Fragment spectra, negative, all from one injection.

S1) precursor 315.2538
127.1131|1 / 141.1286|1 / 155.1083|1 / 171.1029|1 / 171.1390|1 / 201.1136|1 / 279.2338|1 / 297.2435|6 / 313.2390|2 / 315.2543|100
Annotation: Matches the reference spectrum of 9,10-Dihydroxystearic acid. Formula C18H36O4, ion [M-H]-, structure C(O)(CCCCCCCC)C(O)CCCCCCCC(=O)O. Branching and double-bond position are not determined by this spectrum. Class: Fatty Acyls. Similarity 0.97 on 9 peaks.

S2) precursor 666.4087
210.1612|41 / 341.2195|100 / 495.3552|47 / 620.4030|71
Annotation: Assigned ions: 620.4030 C32H54N5O7-, 341.2195 C16H29N4O4-. Ion formula C33H56N5O9-; adduct and structure open. Class: Peptidomimetics. Confidence 0.97.

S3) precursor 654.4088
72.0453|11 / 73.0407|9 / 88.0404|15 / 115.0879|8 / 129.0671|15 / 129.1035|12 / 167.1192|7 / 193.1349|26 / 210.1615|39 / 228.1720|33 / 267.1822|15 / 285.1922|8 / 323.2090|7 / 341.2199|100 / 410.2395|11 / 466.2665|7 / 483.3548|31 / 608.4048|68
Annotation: Fragment formulas: 608.4048 C31H54N5O7-, 341.2199 C16H29N4O4-. Ion formula C32H56N5O9-; adduct and structure open. Class: Peptidomimetics. Confidence 1.00.

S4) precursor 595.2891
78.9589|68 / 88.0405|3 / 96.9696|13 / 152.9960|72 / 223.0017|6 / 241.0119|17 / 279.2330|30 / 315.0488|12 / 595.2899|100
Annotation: Peaks explained: 315.0488 C9H16O10P-, 279.2330 C18H31O2-, 241.0119 C6H10O8P-, 152.9960 C3H6O5P-, 96.9696 H2O4P-, 78.9589 O3P-. Lipid: LPI 18:2 (C27H49O12P, [M-H]-).

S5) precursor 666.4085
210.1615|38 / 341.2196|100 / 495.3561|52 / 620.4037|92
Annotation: Ion formula C33H56N5O9-; adduct and structure open. Class: Peptidomimetics. Confidence 0.97.

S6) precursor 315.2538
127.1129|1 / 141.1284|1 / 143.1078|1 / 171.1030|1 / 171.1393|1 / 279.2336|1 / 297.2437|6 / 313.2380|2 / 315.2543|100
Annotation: Losses: H2O (water) to 297.2437, H4O2 (two waters) to 279.2336. C18H36O4, seen as [M-H]-. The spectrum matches 9,10-Dihydroxystearic acid, CCCCCCCCC(O)C(O)CCCCCCCC(=O)O (MSI level 2). Chain, branch and double-bond positions are not determined. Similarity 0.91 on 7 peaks.

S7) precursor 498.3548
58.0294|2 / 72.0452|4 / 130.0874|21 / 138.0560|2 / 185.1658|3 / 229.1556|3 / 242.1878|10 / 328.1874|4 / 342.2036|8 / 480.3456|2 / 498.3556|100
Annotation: Main product ions: 342.2036 C16H28N3O5-, 242.1878 C12H24N3O2-, 130.0874 C6H12NO2-. Ion formula C26H48N3O6-; adduct and structure open. Confidence 0.99.

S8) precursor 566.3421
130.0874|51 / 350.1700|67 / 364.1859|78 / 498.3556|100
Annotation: Ion C27H49N3NaO8-, likely [M-H+HCOONa]- of C26H49N3O6; structure open. This ion alone may not settle the call. Confidence 0.91.

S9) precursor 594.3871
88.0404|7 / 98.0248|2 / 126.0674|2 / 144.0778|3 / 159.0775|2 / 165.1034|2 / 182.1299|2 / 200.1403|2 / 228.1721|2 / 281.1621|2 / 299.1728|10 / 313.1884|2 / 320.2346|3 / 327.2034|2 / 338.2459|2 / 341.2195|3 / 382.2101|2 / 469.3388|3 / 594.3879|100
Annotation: Peaks explained: 299.1728 C13H23N4O4-, 88.0404 C3H6NO2-. Ion C30H52N5O7-, likely [M-H]- of C30H53N5O7; structure open. Class: Peptidomimetics. Confidence 0.96.
Candidates for C30H53N5O7 [M-H]-, with the chance of each: emericellamide C, CCCCCCCC1OC(=O)C(C)NC(=O)C(C)NC(=O)C(CC(C)C)NC(=O)C(C(C)C)NC(=O)CNC(=O)C1C (6%) | CCCCCCCCCC1OC(=O)C(C)NC(=O)C(C)NC(=O)C(CC(C)C)NC(=O)C(C(C)C)NC(=O)CNC1=O (in silico) (4%) | emericellamide D, CCCCCCC(C)C1CC(=O)NCC(=O)NC(C(C)C)C(=O)NC(CC(C)C)C(=O)NC(C)C(=O)NC(C)C(=O)O1 (3%) | CCCCCCC(C)C1OC(=O)CNC(=O)C(C)NC(=O)C(CC(C)C)NC(=O)C(C(C)C)NC(=O)CNC(=O)C1C (3%) | not listed (84%)

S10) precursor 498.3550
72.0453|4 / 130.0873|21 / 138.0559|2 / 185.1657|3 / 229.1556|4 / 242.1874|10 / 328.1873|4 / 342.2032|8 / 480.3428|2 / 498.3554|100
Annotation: Peaks explained: 242.1874 C12H24N3O2-, 130.0873 C6H12NO2-. Ion formula C26H48N3O6-; adduct and structure open. Confidence 0.99.

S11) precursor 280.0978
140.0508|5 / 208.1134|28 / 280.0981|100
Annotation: Fragment formulas: 208.1134 C15H14N-, 140.0508 C10H6N-. Ion C17H14NO3-, likely [M-H]- of C17H15NO3; structure open. Confidence 0.96.
Candidates for C17H15NO3 [M-H]-, with the chance of each: CC(C)=C1C(=O)OC(=O)C1=Cc1cn(C)c2ccccc12 (8%) | 3-(1,2-dimethylindol-3-yl)-4-prop-1-enylfuran-2,5-dione, CC=CC1=C(c2c(C)n(C)c3ccccc23)C(=O)OC1=O (5%) | not listed (87%)

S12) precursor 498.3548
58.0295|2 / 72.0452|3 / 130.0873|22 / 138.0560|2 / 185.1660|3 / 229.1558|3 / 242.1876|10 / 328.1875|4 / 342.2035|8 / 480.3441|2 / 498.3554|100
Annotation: Main product ions: 342.2035 C16H28N3O5-, 328.1875 C15H26N3O5-, 242.1876 C12H24N3O2-, 229.1558 C11H21N2O3-, 130.0873 C6H12NO2-, 72.0452 C3H6NO-. Ion formula C26H48N3O6-; adduct and structure open. Confidence 0.99.

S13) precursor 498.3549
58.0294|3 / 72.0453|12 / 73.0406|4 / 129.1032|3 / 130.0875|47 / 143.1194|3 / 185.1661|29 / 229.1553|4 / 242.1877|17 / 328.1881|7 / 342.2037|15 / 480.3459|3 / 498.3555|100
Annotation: Fragment formulas: 242.1877 C12H24N3O2-, 185.1661 C10H21N2O-, 130.0875 C6H12NO2-. Ion formula C26H48N3O6-; adduct and structure open. Confidence 0.99.

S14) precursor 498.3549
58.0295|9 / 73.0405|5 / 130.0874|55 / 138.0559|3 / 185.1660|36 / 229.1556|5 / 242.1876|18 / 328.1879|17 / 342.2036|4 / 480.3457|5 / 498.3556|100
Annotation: Peaks explained: 328.1879 C15H26N3O5-, 242.1876 C12H24N3O2-, 185.1660 C10H21N2O-, 130.0874 C6H12NO2-, 73.0405 C2H5N2O-, 58.0295 C2H4NO-. Ion formula C26H48N3O6-; adduct and structure open. Confidence 0.99.

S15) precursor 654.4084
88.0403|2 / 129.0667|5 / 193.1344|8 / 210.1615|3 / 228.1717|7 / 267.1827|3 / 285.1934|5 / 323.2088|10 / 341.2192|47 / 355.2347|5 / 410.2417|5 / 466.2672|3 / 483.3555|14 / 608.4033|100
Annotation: Fragment formulas: 608.4033 C31H54N5O7-, 323.2088 C16H27N4O3-. Ion formula C32H56N5O9-; adduct and structure open. Class: Peptidomimetics. Confidence 1.00.

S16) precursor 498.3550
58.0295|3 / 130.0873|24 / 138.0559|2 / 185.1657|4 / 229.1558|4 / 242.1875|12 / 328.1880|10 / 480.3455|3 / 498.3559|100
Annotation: Assigned ions: 242.1875 C12H24N3O2-, 130.0873 C6H12NO2-. Ion formula C26H48N3O6-; adduct and structure open. Confidence 0.99.

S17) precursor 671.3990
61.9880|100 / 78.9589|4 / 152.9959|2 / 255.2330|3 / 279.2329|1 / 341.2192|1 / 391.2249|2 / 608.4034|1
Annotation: Not annotated.

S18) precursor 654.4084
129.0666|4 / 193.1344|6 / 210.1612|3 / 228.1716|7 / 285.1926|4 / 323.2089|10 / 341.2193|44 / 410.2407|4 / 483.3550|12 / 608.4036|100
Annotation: Main product ions: 608.4036 C31H54N5O7-, 323.2089 C16H27N4O3-, 228.1716 C11H22N3O2-, 193.1344 C11H17N2O-, 129.0666 C5H9N2O2-. Ion formula C32H56N5O9-; adduct and structure open. Class: Peptidomimetics. Confidence 1.00.
